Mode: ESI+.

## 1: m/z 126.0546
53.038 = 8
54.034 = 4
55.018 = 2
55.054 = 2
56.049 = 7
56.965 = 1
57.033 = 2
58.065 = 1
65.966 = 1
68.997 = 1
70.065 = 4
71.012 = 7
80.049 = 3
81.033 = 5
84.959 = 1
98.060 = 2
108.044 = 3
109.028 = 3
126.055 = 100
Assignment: The ion is C6H8NO2+. It comes off at 3 s. CE 35.
Fragment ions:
  53.038 C4H5+ (loss of C2H3NO2)
  54.034 C3H4N+ (loss of C3H4O2)
  55.018 C3H3O+ (loss of C3H5NO)
  55.054 C4H7+ (loss of C2HNO2)
  56.049 C3H6N+ (loss of C3H2O2)
  57.033 C3H5O+ (loss of C3H3NO)
  68.997 C3HO2+ (loss of C3H7N)
  70.065 C4H8N+ (loss of C2O2)
  71.012 C3H3O2+ (loss of C3H5N)
  80.049 C5H6N+ (loss of CH2O2)
  81.033 C5H5O+ (loss of CH3NO)
  98.060 C5H8NO+ (loss of CO)
  108.044 C6H6NO+ (loss of H2O)
  109.028 C6H5O2+ (loss of NH3)
  126.055 precursor

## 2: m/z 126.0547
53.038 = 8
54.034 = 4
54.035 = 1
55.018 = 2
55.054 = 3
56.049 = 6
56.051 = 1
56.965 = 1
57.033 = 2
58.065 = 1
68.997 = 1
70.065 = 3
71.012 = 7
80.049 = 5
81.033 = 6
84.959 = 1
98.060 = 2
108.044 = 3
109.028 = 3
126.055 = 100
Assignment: The ion is C6H8NO2+. It comes off at 30 s. CE 35.
Fragment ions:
  53.038 C4H5+ (loss of C2H3NO2)
  54.034 C3H4N+ (loss of C3H4O2)
  55.018 C3H3O+ (loss of C3H5NO)
  55.054 C4H7+ (loss of C2HNO2)
  56.049 C3H6N+ (loss of C3H2O2)
  57.033 C3H5O+ (loss of C3H3NO)
  68.997 C3HO2+ (loss of C3H7N)
  70.065 C4H8N+ (loss of C2O2)
  71.012 C3H3O2+ (loss of C3H5N)
  80.049 C5H6N+ (loss of CH2O2)
  81.033 C5H5O+ (loss of CH3NO)
  98.060 C5H8NO+ (loss of CO)
  108.044 C6H6NO+ (loss of H2O)
  109.028 C6H5O2+ (loss of NH3)
  126.055 precursor

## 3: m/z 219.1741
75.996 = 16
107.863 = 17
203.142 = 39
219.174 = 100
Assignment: The ion is C15H23O+. It comes off at 33 s. CE 35.
Possible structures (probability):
  1-tert-butyl-2-methoxy-5-methyl-3-prop-1-en-2-ylbenzene, C=C(C)c1cc(C)cc(C(C)(C)C)c1OC as [M+H]+ 0.06
  C=C1CCC2C(C3C(C)(O)CCC13O)C2(C)C as [M+H-H2O]+ 0.04
  C=C(C)C1C2CC(C)(C2=O)C2CCC(C)C12 as [M+H]+ 0.03
  none of these 0.87
Fragment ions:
  203.142 C14H19O+ (loss of CH4)
  219.174 precursor

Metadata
Sample origin: Homo sapiens
Acquired on: Obitrap ID-X Tribrid
Clinical group: deceased body donor
Material: tibial bone
Method: HILIC, positive ESI, metabolomics
Time: 872 days post-mortem
Decomposition stage: Skeletonised
Dataset: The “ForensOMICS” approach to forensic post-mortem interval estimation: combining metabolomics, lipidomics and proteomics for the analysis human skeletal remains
